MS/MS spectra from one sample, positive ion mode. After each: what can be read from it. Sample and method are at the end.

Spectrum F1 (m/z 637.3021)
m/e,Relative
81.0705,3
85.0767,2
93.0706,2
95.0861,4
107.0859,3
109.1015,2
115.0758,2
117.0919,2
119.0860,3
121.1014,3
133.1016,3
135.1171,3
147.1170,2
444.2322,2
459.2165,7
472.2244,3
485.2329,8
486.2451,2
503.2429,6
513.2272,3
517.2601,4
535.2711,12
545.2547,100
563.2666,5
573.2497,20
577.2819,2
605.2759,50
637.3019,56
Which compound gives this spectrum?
Likely formula C37H40N4O6 ([M+H]+, ion C37H41N4O6+). Likely class: Tetrapyrroles and derivatives. Elutes at 697 s.
Possible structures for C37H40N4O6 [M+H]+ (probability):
- 0.26 C=Cc1c(C)c2cc3nc(c(CC(=O)OC)c4nc(cc5[nH]c(cc1[nH]2)c(C)c5CC)C(C)=C4C(=O)OC)C(=CCC(=O)OC)C3C
- 0.03 C=Cc1c(C)c2cc3nc(c(CCC(=O)OC)c4nc(cc5[nH]c(cc1[nH]2)c(C)c5CC)C(C)=C4C(=O)OC)C(CCC(=O)O)=C3C
- 0.71 none of these
Assigned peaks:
- 95.0861: C7H11+
- 459.2165: C29H31O5+
- 503.2429: C31H35O6+
- 535.2711: C33H35N4O3+
- 545.2547: C34H33N4O3+ loss of C3H8O3
- 563.2666: C34H35N4O4+ loss of C3H6O2
- 573.2497: C35H33N4O4+ loss of C2H8O2
- 605.2759: C36H37N4O5+ loss of CH4O
- 637.3019: C37H41N4O6+ (precursor)

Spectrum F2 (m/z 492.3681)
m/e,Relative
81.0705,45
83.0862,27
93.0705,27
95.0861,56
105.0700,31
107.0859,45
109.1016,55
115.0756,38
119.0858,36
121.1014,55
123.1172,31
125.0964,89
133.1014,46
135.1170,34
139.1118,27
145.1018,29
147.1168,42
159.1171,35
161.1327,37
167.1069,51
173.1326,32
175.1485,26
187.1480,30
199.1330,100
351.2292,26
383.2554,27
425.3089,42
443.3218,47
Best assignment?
The ion is C29H50NO5+. Elutes at 679 s.
Assigned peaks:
- 81.0705: C6H9+
- 83.0862: C6H11+
- 93.0705: C7H9+
- 95.0861: C7H11+
- 105.0700: C8H9+
- 107.0859: C8H11+
- 109.1016: C8H13+
- 115.0756: C6H11O2+
- 119.0858: C9H11+
- 121.1014: C9H13+
- 123.1172: C9H15+
- 125.0964: C8H13O+
- 133.1014: C10H13+
- 135.1170: C10H15+
- 139.1118: C9H15O+
- 145.1018: C11H13+
- 147.1168: C11H15+
- 159.1171: C12H15+
- 161.1327: C12H17+
- 167.1069: C10H15O2+
- 173.1326: C13H17+
- 175.1485: C13H19+
- 187.1480: C14H19+
- 199.1330: C11H19O3+

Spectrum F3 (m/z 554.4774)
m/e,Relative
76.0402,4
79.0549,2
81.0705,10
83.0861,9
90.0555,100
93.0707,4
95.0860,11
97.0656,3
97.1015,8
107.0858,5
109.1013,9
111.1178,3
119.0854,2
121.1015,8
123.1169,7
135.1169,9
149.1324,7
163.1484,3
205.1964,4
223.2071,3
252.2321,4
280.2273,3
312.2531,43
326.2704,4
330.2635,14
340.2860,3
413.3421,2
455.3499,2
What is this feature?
Likely formula C33H63NO5 ([M+H]+, ion C33H64NO5+). Likely class: Carboxylic acids and derivatives. Elutes at 736 s.
Possible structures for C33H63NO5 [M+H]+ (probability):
- 0.21 COC(=O)CNC(=O)CC(CCCCCCCCCC(C)C)OC(=O)CCCCCCCCCCCC(C)C (in silico)
- 0.79 none of these
Assigned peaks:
- 81.0705: C6H9+
- 83.0861: C6H11+
- 90.0555: C3H8NO2+
- 95.0860: C7H11+
- 97.1015: C7H13+
- 107.0858: C8H11+
- 109.1013: C8H13+
- 121.1015: C9H13+
- 123.1169: C9H15+
- 135.1169: C10H15+
- 149.1324: C11H17+
- 252.2321: C16H30NO+
- 312.2531: C18H34NO3+
- 326.2704: C19H36NO3+
- 330.2635: C18H36NO4+

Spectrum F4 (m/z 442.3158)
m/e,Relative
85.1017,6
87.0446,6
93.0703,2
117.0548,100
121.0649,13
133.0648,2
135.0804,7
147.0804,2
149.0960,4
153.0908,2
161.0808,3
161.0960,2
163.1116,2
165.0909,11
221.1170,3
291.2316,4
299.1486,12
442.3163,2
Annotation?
Likely formula C24H40O6 ([M+NH4]+, ion C24H44NO6+). Likely class: Phenol ethers. Elutes at 657 s.
Possible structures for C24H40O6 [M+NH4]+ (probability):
- 0.43 CCCCCCCCCc1ccc(OCCOCCOCCOCC(=O)OC)cc1
- 0.04 CCCCCCC(C)(C)c1ccc(OCCOCCOCCOCC(=O)OC)cc1 (in silico)
- 0.53 none of these
Assigned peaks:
- 85.1017: C6H13+
- 87.0446: C4H7O2+
- 117.0548: C5H9O3+
- 121.0649: C8H9O+
- 135.0804: C9H11O+
- 149.0960: C10H13O+
- 165.0909: C10H13O2+
- 299.1486: C15H23O6+
- 442.3163: C24H44NO6+ (precursor)

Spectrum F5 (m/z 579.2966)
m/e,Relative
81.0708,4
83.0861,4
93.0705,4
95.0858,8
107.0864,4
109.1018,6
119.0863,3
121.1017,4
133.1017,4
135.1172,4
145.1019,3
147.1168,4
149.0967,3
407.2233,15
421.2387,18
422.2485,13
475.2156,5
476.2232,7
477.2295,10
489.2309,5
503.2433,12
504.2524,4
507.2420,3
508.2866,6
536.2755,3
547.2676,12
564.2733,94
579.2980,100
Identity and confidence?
Likely formula C35H38N4O4 ([M+H]+, ion C35H39N4O4+). Likely class: Tetrapyrroles and derivatives. Elutes at 725 s.
Possible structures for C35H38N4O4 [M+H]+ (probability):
- 0.12 CCC1=C(C)C2=NC1=CC1=C(C)C3=C(O)CC(=C4NC(=C(C)C5=NC(=C2)C(C(C)=O)=C5C)C(C)C4CCC(=O)OC)C3=N1
- 0.06 CCC(O)=C1C2=NC(=C1C)C=C1NC(=C3CC(=O)C4=C(C)C(=CC5=NC(=C2)C(C)=C5CC)N=C34)C(CCC(=O)OC)C1C
- 0.82 none of these
Assigned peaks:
- 81.0708: C6H9+
- 83.0861: C6H11+
- 95.0858: C7H11+
- 107.0864: C8H11+
- 109.1018: C8H13+
- 133.1017: C10H13+
- 135.1172: C10H15+
- 147.1168: C11H15+
- 422.2485: C30H32NO+
- 476.2232: C32H30NO3+
- 477.2295: C30H29N4O2+
- 508.2866: C34H38NO3+ loss of CHN3O
- 564.2733: C34H36N4O4+•
- 579.2980: C35H39N4O4+ (precursor)

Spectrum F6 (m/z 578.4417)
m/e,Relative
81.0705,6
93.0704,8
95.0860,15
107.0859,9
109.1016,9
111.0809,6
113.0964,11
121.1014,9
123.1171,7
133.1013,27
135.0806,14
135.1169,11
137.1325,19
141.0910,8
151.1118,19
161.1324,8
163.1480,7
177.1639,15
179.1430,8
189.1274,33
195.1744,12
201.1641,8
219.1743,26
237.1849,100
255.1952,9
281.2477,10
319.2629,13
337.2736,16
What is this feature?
Likely formula C34H56O6 ([M+NH4]+, ion C34H60NO6+). Elutes at 682 s.
Assigned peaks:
- 81.0705: C6H9+
- 93.0704: C7H9+
- 95.0860: C7H11+
- 107.0859: C8H11+
- 109.1016: C8H13+
- 111.0809: C7H11O+
- 113.0964: C7H13O+
- 121.1014: C9H13+
- 123.1171: C9H15+
- 133.1013: C10H13+
- 135.0806: C9H11O+
- 135.1169: C10H15+
- 137.1325: C10H17+
- 141.0910: C8H13O2+
- 151.1118: C10H15O+
- 161.1324: C12H17+
- 163.1480: C12H19+
- 177.1639: C13H21+
- 179.1430: C12H19O+
- 189.1274: C13H17O+
- 195.1744: C13H23O+
- 201.1641: C15H21+
- 219.1743: C15H23O+
- 237.1849: C15H25O2+
- 255.1952: C15H27O3+
- 281.2477: C18H33O2+
- 319.2629: C21H35O2+
- 337.2736: C21H37O3+

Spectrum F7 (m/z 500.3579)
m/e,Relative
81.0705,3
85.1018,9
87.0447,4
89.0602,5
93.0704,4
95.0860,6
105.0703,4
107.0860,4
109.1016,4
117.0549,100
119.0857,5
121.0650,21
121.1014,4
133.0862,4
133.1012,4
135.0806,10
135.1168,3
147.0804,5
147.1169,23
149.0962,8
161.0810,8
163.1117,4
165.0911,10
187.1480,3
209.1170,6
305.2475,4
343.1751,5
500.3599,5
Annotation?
The ion is C27H50NO7+. Elutes at 662 s.
Assigned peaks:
- 85.1018: C6H13+
- 93.0704: C7H9+
- 95.0860: C7H11+
- 105.0703: C8H9+
- 107.0860: C8H11+
- 117.0549: C5H9O3+
- 119.0857: C9H11+
- 121.0650: C8H9O+
- 135.0806: C9H11O+
- 147.0804: C10H11O+
- 147.1169: C11H15+
- 149.0962: C10H13O+
- 161.0810: C7H13O4+
- 163.1117: C11H15O+
- 165.0911: C10H13O2+
- 209.1170: C12H17O3+
- 343.1751: C17H27O7+
- 500.3599: C27H50NO7+ (precursor)

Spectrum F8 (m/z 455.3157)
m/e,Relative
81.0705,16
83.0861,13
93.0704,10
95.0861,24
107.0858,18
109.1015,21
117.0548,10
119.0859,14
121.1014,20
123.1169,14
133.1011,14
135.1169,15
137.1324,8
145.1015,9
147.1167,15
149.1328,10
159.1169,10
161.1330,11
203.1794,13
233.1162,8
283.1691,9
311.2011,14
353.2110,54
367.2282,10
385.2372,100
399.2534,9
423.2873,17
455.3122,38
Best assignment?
Tentative composition C29H43O4+. Elutes at 688 s.
Assigned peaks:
- 81.0705: C6H9+
- 83.0861: C6H11+
- 93.0704: C7H9+
- 95.0861: C7H11+
- 107.0858: C8H11+
- 109.1015: C8H13+
- 117.0548: C5H9O3+
- 119.0859: C9H11+
- 121.1014: C9H13+
- 123.1169: C9H15+
- 133.1011: C10H13+
- 135.1169: C10H15+
- 137.1324: C10H17+
- 145.1015: C11H13+
- 147.1167: C11H15+
- 149.1328: C11H17+
- 159.1169: C12H15+
- 161.1330: C12H17+
- 203.1794: C15H23+
- 283.1691: C19H23O2+
- 311.2011: C21H27O2+
- 353.2110: C23H29O3+
- 367.2282: C24H31O3+ loss of C5H12O
- 385.2372: C24H33O4+ loss of C5H10
- 399.2534: C25H35O4+ loss of C4H8
- 455.3122: C29H43O4+ (precursor)

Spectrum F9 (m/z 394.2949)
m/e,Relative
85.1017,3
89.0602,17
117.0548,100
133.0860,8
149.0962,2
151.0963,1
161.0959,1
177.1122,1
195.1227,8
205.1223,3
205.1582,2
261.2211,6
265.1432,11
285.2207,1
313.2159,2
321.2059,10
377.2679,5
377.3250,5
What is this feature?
Tentative composition C23H40NO4+. Elutes at 663 s.
Assigned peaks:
- 117.0548: C5H9O3+
- 261.2211: C18H29O+
- 265.1432: C15H21O4+
- 321.2059: C19H29O4+ loss of C4H11N

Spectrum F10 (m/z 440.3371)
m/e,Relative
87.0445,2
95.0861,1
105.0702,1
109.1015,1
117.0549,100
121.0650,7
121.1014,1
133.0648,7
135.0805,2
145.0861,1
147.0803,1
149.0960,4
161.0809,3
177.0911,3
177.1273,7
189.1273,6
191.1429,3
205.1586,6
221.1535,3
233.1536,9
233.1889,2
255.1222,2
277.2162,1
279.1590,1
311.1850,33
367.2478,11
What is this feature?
The ion is C25H46NO5+. Elutes at 674 s.
Assigned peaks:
- 117.0549: C5H9O3+
- 121.0650: C8H9O+
- 133.0648: C9H9O+
- 177.1273: C12H17O+
- 189.1273: C13H17O+
- 205.1586: C14H21O+
- 233.1536: C15H21O2+
- 311.1850: C17H27O5+
- 367.2478: C21H35O5+ loss of C4H11N

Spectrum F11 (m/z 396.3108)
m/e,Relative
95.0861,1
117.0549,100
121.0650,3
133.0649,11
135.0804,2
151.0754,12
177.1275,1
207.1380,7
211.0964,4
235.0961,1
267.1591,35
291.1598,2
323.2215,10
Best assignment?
The ion is C23H42NO4+. Likely class: Benzene and substituted derivatives. Elutes at 675 s.
Assigned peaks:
- 117.0549: C5H9O3+
- 133.0649: C9H9O+
- 151.0754: C9H11O2+
- 207.1380: C13H19O2+
- 211.0964: C11H15O4+
- 267.1591: C15H23O4+
- 323.2215: C19H31O4+ loss of C4H11N

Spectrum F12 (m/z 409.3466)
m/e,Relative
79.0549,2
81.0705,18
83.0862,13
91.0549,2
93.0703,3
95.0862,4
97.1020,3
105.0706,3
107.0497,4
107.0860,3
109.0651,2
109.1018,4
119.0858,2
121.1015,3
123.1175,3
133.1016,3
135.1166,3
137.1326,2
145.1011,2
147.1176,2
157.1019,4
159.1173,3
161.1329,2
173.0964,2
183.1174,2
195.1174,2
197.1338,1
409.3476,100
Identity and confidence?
The ion is C29H45O+. Elutes at 736 s.
Assigned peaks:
- 79.0549: C6H7+
- 81.0705: C6H9+
- 83.0862: C6H11+
- 91.0549: C7H7+
- 93.0703: C7H9+
- 95.0862: C7H11+
- 97.1020: C7H13+
- 105.0706: C8H9+
- 107.0497: C7H7O+
- 107.0860: C8H11+
- 109.0651: C7H9O+
- 109.1018: C8H13+
- 119.0858: C9H11+
- 121.1015: C9H13+
- 123.1175: C9H15+
- 133.1016: C10H13+
- 135.1166: C10H15+
- 137.1326: C10H17+
- 145.1011: C11H13+
- 147.1176: C11H15+
- 157.1019: C12H13+
- 159.1173: C12H15+
- 161.1329: C12H17+
- 173.0964: C12H13O+
- 183.1174: C14H15+
- 195.1174: C15H15+
- 409.3476: C29H45O+ (precursor)

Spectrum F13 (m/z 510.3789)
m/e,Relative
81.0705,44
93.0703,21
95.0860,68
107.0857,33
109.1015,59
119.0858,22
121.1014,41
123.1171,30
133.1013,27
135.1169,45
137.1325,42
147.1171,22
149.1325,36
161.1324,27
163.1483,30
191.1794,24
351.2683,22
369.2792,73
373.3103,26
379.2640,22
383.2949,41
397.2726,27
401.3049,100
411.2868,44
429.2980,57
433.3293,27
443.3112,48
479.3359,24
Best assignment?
Likely formula C29H48O6 ([M+NH4]+, ion C29H52NO6+). Elutes at 694 s.
Assigned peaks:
- 81.0705: C6H9+
- 93.0703: C7H9+
- 95.0860: C7H11+
- 107.0857: C8H11+
- 109.1015: C8H13+
- 119.0858: C9H11+
- 121.1014: C9H13+
- 123.1171: C9H15+
- 133.1013: C10H13+
- 135.1169: C10H15+
- 137.1325: C10H17+
- 147.1171: C11H15+
- 149.1325: C11H17+
- 161.1324: C12H17+
- 163.1483: C12H19+
- 191.1794: C14H23+
- 373.3103: C25H41O2+
- 379.2640: C26H35O2+
- 383.2949: C26H39O2+
- 401.3049: C26H41O3+

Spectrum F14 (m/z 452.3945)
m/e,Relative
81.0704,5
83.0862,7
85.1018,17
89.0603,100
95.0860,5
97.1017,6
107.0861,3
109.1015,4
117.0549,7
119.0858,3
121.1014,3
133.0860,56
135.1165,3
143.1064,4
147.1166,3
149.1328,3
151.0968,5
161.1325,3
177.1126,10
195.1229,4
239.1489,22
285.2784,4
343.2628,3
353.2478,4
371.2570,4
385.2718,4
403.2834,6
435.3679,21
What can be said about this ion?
Likely formula C24H50O6 ([M+NH4]+, ion C24H54NO6+). Likely class: Organooxygen compounds. Elutes at 674 s.
Possible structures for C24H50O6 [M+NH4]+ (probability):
- 0.52 CCCCCCCCCCCCCCOCCOCCOCCOCCOCCO
- 0.48 none of these
Assigned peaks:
- 81.0704: C6H9+
- 83.0862: C6H11+
- 85.1018: C6H13+
- 95.0860: C7H11+
- 97.1017: C7H13+
- 117.0549: C5H9O3+
- 143.1064: C8H15O2+
- 151.0968: C6H15O4+
- 195.1229: C8H19O5+
- 239.1489: C10H23O6+
- 435.3679: C24H51O6+ loss of NH3

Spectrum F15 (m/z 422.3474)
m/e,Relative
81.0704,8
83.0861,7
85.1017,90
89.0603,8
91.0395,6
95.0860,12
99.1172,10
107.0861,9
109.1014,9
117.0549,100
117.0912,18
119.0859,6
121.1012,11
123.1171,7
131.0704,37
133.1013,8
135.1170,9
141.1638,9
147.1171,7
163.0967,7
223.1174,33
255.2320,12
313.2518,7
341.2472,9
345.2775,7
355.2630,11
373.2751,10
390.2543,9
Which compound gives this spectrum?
Likely formula C22H44O6 ([M+NH4]+, ion C22H48NO6+). Elutes at 672 s.
Possible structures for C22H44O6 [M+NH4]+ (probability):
- 0.28 methyl 2-[2-[2-(2-tridecoxyethoxy)ethoxy]ethoxy]acetate, CCCCCCCCCCCCCOCCOCCOCCOCC(=O)OC
- 0.72 none of these
Assigned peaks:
- 81.0704: C6H9+
- 83.0861: C6H11+
- 85.1017: C6H13+
- 91.0395: C3H7O3+
- 95.0860: C7H11+
- 99.1172: C7H15+
- 107.0861: C8H11+
- 109.1014: C8H13+
- 117.0549: C5H9O3+
- 117.0912: C6H13O2+
- 119.0859: C9H11+
- 121.1012: C9H13+
- 123.1171: C9H15+
- 131.0704: C6H11O3+
- 133.1013: C10H13+
- 135.1170: C10H15+
- 141.1638: C10H21+
- 147.1171: C11H15+
- 163.0967: C7H15O4+
- 223.1174: C9H19O6+

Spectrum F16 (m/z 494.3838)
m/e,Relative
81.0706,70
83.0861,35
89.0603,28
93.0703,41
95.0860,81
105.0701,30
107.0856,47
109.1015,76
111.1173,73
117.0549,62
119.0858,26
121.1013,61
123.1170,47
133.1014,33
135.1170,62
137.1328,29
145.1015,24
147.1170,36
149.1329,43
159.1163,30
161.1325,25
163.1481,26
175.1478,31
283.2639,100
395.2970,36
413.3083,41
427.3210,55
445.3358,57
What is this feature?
Likely formula C29H48O5 ([M+NH4]+, ion C29H52NO5+). Elutes at 696 s.
Assigned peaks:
- 81.0706: C6H9+
- 83.0861: C6H11+
- 93.0703: C7H9+
- 95.0860: C7H11+
- 105.0701: C8H9+
- 107.0856: C8H11+
- 109.1015: C8H13+
- 111.1173: C8H15+
- 117.0549: C5H9O3+
- 119.0858: C9H11+
- 121.1013: C9H13+
- 123.1170: C9H15+
- 133.1014: C10H13+
- 135.1170: C10H15+
- 137.1328: C10H17+
- 145.1015: C11H13+
- 147.1170: C11H15+
- 149.1329: C11H17+
- 159.1163: C12H15+
- 161.1325: C12H17+
- 163.1481: C12H19+
- 175.1478: C13H19+
- 283.2639: C18H35O2+
- 427.3210: C28H43O3+ loss of CH9NO2

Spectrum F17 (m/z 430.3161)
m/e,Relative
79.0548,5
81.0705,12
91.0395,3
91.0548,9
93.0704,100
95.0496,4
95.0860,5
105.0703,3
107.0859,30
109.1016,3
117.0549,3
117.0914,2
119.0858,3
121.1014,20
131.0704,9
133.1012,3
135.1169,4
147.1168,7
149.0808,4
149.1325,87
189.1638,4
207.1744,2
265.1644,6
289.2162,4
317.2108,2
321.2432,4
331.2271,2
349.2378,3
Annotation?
Likely formula C23H40O6 ([M+NH4]+, ion C23H44NO6+). Elutes at 658 s.
Assigned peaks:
- 79.0548: C6H7+
- 81.0705: C6H9+
- 91.0548: C7H7+
- 93.0704: C7H9+
- 95.0860: C7H11+
- 107.0859: C8H11+
- 121.1014: C9H13+
- 131.0704: C6H11O3+
- 147.1168: C11H15+
- 149.1325: C11H17+
- 265.1644: C12H25O6+

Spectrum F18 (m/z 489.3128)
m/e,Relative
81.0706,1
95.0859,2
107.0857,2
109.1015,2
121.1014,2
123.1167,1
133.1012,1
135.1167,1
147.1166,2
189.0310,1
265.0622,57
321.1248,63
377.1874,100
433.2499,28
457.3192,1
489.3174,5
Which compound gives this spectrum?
Likely formula C29H45O4P ([M+H]+, ion C29H46O4P+). Likely class: Organic phosphoric acids and derivatives. Elutes at 703 s.
Possible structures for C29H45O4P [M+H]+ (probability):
- 0.30 bis(2,4-ditert-butylphenyl) methyl phosphate, COP(=O)(Oc1ccc(C(C)(C)C)cc1C(C)(C)C)Oc1ccc(C(C)(C)C)cc1C(C)(C)C
- 0.08 Cc1cc(C(C)(C)C)c(OP(=O)(O)Oc2ccc(C(C)(C)C)cc2C(C)(C)C)c(C(C)(C)C)c1 (in silico)
- 0.62 none of these
Assigned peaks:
- 265.0622: C13H14O4P+
- 321.1248: C17H22O4P+
- 377.1874: C21H30O4P+
- 433.2499: C25H38O4P+ loss of C4H8
- 489.3174: C29H46O4P+ (precursor)

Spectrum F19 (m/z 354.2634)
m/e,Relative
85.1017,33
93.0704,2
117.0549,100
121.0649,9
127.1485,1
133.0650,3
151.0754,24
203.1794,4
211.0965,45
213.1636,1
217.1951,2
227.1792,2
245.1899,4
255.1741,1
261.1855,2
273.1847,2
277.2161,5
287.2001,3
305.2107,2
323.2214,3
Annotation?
The ion is C20H36NO4+. Elutes at 657 s.
Assigned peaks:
- 85.1017: C6H13+
- 117.0549: C5H9O3+
- 121.0649: C8H9O+
- 151.0754: C9H11O2+
- 211.0965: C11H15O4+
- 245.1899: C17H25O+
- 277.2161: C18H29O2+ loss of C2H7NO2

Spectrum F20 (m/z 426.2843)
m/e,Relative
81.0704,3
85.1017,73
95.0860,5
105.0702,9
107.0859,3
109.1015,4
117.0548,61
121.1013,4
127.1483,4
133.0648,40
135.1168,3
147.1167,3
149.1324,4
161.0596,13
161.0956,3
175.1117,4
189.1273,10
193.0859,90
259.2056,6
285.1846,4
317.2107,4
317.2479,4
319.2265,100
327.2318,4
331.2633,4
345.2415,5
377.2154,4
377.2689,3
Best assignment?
Likely formula C23H36O6 ([M+NH4]+, ion C23H40NO6+). Elutes at 656 s.
Assigned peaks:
- 85.1017: C6H13+
- 95.0860: C7H11+
- 105.0702: C8H9+
- 117.0548: C5H9O3+
- 133.0648: C9H9O+
- 161.0596: C10H9O2+
- 175.1117: C12H15O+
- 189.1273: C13H17O+
- 193.0859: C11H13O3+
- 259.2056: C18H27O+
- 319.2265: C20H31O3+
- 327.2318: C22H31O2+ loss of CH9NO4
- 331.2633: C22H35O2+ loss of CH5NO4

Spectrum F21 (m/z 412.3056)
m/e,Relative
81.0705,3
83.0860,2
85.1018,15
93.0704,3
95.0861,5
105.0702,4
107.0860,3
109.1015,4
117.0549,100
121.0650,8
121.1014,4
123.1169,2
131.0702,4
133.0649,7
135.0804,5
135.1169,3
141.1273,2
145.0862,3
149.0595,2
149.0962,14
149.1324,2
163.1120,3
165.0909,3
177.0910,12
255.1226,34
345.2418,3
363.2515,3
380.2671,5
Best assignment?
Likely formula C23H38O5 ([M+NH4]+, ion C23H42NO5+). Elutes at 666 s.
Assigned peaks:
- 85.1018: C6H13+
- 95.0861: C7H11+
- 117.0549: C5H9O3+
- 121.0650: C8H9O+
- 131.0702: C6H11O3+
- 133.0649: C9H9O+
- 135.0804: C9H11O+
- 149.0962: C10H13O+
- 177.0910: C11H13O2+
- 255.1226: C13H19O5+

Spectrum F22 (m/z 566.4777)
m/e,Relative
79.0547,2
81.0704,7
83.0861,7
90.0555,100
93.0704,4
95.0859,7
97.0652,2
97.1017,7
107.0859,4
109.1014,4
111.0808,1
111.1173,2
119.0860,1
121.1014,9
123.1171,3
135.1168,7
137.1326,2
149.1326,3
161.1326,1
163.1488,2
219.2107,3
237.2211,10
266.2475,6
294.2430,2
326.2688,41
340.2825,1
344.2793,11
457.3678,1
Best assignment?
The ion is C34H64NO5+. Likely class: Carboxylic acids and derivatives. Elutes at 739 s.
Assigned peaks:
- 81.0704: C6H9+
- 83.0861: C6H11+
- 90.0555: C3H8NO2+
- 95.0859: C7H11+
- 97.1017: C7H13+
- 107.0859: C8H11+
- 109.1014: C8H13+
- 121.1014: C9H13+
- 135.1168: C10H15+
- 237.2211: C16H29O+
- 266.2475: C17H32NO+
- 326.2688: C19H36NO3+
- 344.2793: C19H38NO4+

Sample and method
Source given for the study: environmental samples
Instrument: Q Exactive
Preparation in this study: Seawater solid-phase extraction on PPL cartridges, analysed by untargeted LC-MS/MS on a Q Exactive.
Material: coastal sea water DOM
Extract: PPL solid-phase extraction
Dataset: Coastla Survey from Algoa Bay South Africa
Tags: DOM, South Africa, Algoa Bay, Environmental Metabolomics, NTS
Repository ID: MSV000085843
